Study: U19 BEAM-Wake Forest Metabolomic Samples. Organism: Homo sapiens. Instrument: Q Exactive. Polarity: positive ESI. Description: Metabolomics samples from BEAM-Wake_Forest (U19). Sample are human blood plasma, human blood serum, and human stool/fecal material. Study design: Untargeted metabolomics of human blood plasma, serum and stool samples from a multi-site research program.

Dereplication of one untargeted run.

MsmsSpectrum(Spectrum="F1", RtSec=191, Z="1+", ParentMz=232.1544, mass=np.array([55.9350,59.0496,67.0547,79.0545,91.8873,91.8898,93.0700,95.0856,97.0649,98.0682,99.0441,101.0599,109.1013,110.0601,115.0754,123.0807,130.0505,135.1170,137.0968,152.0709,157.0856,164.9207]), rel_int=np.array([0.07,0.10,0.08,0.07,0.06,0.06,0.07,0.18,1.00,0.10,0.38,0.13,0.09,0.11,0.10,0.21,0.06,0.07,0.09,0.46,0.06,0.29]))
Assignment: Ion formula C11H22NO4+; adduct and structure open. Confidence 1.00.
Annotated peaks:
59.0496: C3H7O+
67.0547: C5H7+
79.0545: C6H7+
93.0700: C7H9+
95.0856: C7H11+
97.0649: C6H9O+
99.0441: C5H7O2+
101.0599: C5H9O2+
109.1013: C8H13+
115.0754: C6H11O2+
123.0807: C8H11O+
135.1170: C10H15+ loss of CH7NO4
137.0968: C9H13O+ loss of C2H9NO3
152.0709: C8H10NO2+ loss of C3H12O2
157.0856: C8H13O3+ loss of C3H9NO

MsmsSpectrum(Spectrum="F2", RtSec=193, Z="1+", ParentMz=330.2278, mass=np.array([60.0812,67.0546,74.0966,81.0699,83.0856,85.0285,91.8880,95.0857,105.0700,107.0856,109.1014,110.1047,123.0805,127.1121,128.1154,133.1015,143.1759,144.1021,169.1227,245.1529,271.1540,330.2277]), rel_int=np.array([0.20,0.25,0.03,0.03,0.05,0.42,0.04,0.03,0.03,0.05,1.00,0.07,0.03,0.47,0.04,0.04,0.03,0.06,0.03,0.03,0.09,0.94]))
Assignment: [M+H]+ of CAR 10:1;O, C17H31NO5 (rule-based lipid annotation). The places of the oxygens and of any double bond are not determined.
Annotated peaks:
60.0812: C3H10N+
67.0546: C5H7+
83.0856: C6H11+
85.0285: C4H5O2+
107.0856: C8H11+
109.1014: C8H13+
127.1121: C8H15O+
133.1015: C10H13+
144.1021: C7H14NO2+
271.1540: C14H23O5+ loss of C3H9N
330.2277: C17H32NO5+ precursor

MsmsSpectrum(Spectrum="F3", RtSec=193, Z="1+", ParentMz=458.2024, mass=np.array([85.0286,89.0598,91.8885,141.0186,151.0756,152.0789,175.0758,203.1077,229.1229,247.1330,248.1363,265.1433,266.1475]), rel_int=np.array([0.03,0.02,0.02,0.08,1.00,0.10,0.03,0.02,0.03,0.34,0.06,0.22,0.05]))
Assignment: Likely formula C21H28O10 ([M+NH4]+, ion C21H32NO10+). Likely class: Organooxygen compounds. Confidence 0.99.
Annotated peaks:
141.0186: C6H5O4+
151.0756: C9H11O2+
247.1330: C15H19O3+
265.1433: C15H21O4+
Possible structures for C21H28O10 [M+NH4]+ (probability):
gamma-CEHC glucuronide, Cc1c(OC2OC(C(=O)O)C(O)C(O)C2O)cc2c(c1C)OC(C)(CCC(=O)O)CC2, p=0.45
none of these, p=0.55

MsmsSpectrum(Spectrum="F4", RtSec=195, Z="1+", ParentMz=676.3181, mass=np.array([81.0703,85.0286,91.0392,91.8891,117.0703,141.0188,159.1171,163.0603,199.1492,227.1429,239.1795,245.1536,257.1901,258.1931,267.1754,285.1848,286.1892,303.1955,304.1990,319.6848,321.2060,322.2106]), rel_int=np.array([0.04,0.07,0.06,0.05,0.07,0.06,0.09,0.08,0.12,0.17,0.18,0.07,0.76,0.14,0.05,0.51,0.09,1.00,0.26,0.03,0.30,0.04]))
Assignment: Likely formula C31H46O15 ([M+NH4]+, ion C31H50NO15+). Confidence 0.98.
Annotated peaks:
85.0286: C4H5O2+
91.0392: C3H7O3+
117.0703: C9H9+
141.0188: C6H5O4+
159.1171: C12H15+
163.0603: C6H11O5+
199.1492: C15H19+
227.1429: C16H19O+
239.1795: C18H23+
245.1536: C16H21O2+
257.1901: C18H25O+
267.1754: C19H23O+
285.1848: C19H25O2+
303.1955: C19H27O3+
321.2060: C19H29O4+

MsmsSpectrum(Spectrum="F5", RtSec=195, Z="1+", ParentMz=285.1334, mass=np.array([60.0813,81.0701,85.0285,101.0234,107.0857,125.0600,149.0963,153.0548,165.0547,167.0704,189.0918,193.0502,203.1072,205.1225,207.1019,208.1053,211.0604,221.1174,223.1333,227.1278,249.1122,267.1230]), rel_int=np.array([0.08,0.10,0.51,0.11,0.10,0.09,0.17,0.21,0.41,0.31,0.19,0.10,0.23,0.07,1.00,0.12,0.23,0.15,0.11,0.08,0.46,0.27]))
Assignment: Likely formula C14H20O6 ([M+H]+, ion C14H21O6+). Confidence 0.98.
Annotated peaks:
81.0701: C6H9+
85.0285: C4H5O2+
101.0234: C4H5O3+
107.0857: C8H11+
125.0600: C7H9O2+
149.0963: C10H13O+
153.0548: C8H9O3+
165.0547: C9H9O3+
167.0704: C9H11O3+
189.0918: C12H13O2+ loss of C2H8O4
203.1072: C13H15O2+ loss of CH6O4
205.1225: C13H17O2+ loss of CH4O4
207.1019: C12H15O3+ loss of C2H6O3
211.0604: C10H11O5+ loss of C4H10O
221.1174: C13H17O3+ loss of CH2O2 + H2O
223.1333: C13H19O3+ loss of CH2O3
227.1278: C12H19O4+ loss of C2H2O2
249.1122: C14H17O4+ loss of 2 H2O
267.1230: C14H19O5+ loss of H2O
Possible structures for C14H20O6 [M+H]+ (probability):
Cc1c(CCCC(C)O)oc(CCC(=O)O)c1C(=O)O, p=0.21
none of these, p=0.79

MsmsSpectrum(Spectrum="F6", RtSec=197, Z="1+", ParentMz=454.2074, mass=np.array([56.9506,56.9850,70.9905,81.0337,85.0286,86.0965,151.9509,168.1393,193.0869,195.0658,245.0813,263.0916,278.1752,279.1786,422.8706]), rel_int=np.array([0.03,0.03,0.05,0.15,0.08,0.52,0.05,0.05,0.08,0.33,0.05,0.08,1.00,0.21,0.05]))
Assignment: Likely formula C22H31NO9 ([M+H]+, ion C22H32NO9+). Likely class: Organooxygen compounds. Confidence 0.94.
Annotated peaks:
81.0337: C5H5O+
85.0286: C4H5O2+
86.0965: C5H12N+
168.1393: C10H18NO+
193.0869: C11H13O3+
195.0658: C10H11O4+
245.0813: C14H13O4+
263.0916: C14H15O5+
278.1752: C16H24NO3+
Possible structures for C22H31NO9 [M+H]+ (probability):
O=C(O)C1OC(Oc2cc(CCCCC(=O)N3CCCCC3)ccc2O)C(O)C(O)C1O (in silico), p=0.12
O=C(O)C1OC(Oc2ccc(CCCCC(=O)N3CCCCC3)cc2O)C(O)C(O)C1O (in silico), p=0.10
none of these, p=0.78

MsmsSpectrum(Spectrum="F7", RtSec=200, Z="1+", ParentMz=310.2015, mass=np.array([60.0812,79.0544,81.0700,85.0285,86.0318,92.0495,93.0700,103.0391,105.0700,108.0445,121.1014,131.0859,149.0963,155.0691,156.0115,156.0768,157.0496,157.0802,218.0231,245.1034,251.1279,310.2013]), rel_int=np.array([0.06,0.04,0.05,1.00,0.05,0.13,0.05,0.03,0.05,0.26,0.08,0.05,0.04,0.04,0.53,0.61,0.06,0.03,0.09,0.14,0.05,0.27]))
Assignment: [M+H]+ of CAR 10:3, C17H27NO4 (rule-based lipid annotation).
Annotated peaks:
60.0812: C3H10N+
81.0700: C6H9+
85.0285: C4H5O2+
92.0495: C6H6N+
93.0700: C7H9+
105.0700: C8H9+
108.0445: C6H6NO+
121.1014: C9H13+
131.0859: C10H11+
149.0963: C10H13O+
157.0496: C7H9O4+
251.1279: C14H19O4+ loss of C3H9N
310.2013: C17H28NO4+ precursor

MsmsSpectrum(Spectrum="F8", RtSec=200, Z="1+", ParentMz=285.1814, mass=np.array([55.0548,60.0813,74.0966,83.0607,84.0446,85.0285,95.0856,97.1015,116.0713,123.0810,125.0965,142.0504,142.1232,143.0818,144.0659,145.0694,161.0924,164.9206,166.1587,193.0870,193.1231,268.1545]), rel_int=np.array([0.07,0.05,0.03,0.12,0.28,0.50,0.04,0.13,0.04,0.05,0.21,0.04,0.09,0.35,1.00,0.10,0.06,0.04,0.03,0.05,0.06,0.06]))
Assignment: Ion formula probably C14H25N2O4+. Confidence 0.75.
Annotated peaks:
55.0548: C4H7+
60.0813: C3H10N+
83.0607: C4H7N2+
84.0446: C4H6NO+
85.0285: C4H5O2+
97.1015: C7H13+
123.0810: C8H11O+
125.0965: C8H13O+
142.1232: C8H16NO+
143.0818: C6H11N2O2+
144.0659: C6H10NO3+
161.0924: C6H13N2O3+
193.0870: C11H13O3+ loss of C3H12N2O
193.1231: C12H17O2+ loss of C2H8N2O2
268.1545: C14H22NO4+ loss of NH3

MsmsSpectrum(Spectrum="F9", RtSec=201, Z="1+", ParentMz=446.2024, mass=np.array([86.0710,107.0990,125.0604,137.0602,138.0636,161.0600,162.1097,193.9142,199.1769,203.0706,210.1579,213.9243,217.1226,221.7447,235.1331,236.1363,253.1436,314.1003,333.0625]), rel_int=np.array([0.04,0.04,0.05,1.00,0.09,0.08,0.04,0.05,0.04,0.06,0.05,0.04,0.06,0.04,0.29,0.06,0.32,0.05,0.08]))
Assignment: Likely formula C20H28O10 ([M+NH4]+, ion C20H32NO10+). Confidence 0.96.
Annotated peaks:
125.0604: C7H9O2+
137.0602: C8H9O2+
161.0600: C10H9O2+
203.0706: C12H11O3+
217.1226: C14H17O2+
235.1331: C14H19O3+
253.1436: C14H21O4+

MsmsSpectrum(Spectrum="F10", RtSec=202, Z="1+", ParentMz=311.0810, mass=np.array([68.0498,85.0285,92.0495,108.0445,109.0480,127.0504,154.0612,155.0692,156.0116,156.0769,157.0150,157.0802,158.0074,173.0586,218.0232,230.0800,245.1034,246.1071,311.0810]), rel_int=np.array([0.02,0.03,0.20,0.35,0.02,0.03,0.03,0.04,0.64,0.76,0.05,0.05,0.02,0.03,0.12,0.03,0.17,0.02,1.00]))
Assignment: C12H14N4O4S, seen as [M+H]+. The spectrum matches Sulfadimethoxine, COc1cc(NS(=O)(=O)c2ccc(N)cc2)nc(OC)n1 (MSI level 2). The isomer Sulfadoxine (COc1ncnc(NS(=O)(=O)c2ccc(N)cc2)c1OC) fits about as well. Class: Benzenoids > Benzene and substituted derivatives.
Annotated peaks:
92.0495: C6H6N+
108.0445: C6H6NO+
127.0504: C5H7N2O2+
154.0612: C6H8N3O2+
156.0116: C6H6NO2S+
156.0769: C6H10N3O2+
218.0232: C6H8N3O4S+ loss of C6H7N
245.1034: C12H13N4O2+ loss of H2O2S
311.0810: C12H15N4O4S+ precursor

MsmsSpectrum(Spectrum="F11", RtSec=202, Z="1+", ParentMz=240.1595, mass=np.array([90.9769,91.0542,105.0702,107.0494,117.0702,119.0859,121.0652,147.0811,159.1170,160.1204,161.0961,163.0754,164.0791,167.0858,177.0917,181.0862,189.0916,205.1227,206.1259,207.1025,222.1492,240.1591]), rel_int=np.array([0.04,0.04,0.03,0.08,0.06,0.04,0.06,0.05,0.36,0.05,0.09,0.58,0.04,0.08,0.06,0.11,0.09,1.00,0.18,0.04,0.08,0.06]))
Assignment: Ion formula C13H22NO3+; adduct and structure open. Confidence 1.00.
Annotated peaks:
107.0494: C7H7O+
117.0702: C9H9+
119.0859: C9H11+
121.0652: C8H9O+
147.0811: C10H11O+ loss of C3H11NO2
159.1170: C12H15+ loss of CH7NO3
161.0961: C11H13O+ loss of C2H9NO2
163.0754: C10H11O2+ loss of C3H11NO
177.0917: C11H13O2+ loss of C2H9NO
181.0862: C10H13O3+ loss of C3H9N
205.1227: C13H17O2+ loss of H2O + NH3
222.1492: C13H20NO2+ loss of H2O
240.1591: C13H22NO3+ precursor

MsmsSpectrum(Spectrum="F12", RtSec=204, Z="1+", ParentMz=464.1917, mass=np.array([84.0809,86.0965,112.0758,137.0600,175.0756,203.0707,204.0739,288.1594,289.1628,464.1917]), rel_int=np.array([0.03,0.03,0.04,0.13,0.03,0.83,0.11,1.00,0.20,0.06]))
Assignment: Likely formula C23H29NO9 ([M+H]+, ion C23H30NO9+). Likely class: Organooxygen compounds. Confidence 0.98.
Annotated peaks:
112.0758: C6H10NO+
137.0600: C8H9O2+
203.0707: C12H11O3+
288.1594: C17H22NO3+
464.1917: C23H30NO9+ precursor
Possible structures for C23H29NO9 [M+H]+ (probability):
COc1cc(C=CC=CC(=O)N2CCCCC2)ccc1OC1OC(C(=O)O)C(O)C(O)C1O (in silico), p=0.21
COc1ccc(C=CC=CC(=O)N2CCCCC2)cc1OC1OC(C(=O)O)C(O)C(O)C1O (in silico), p=0.03
none of these, p=0.76
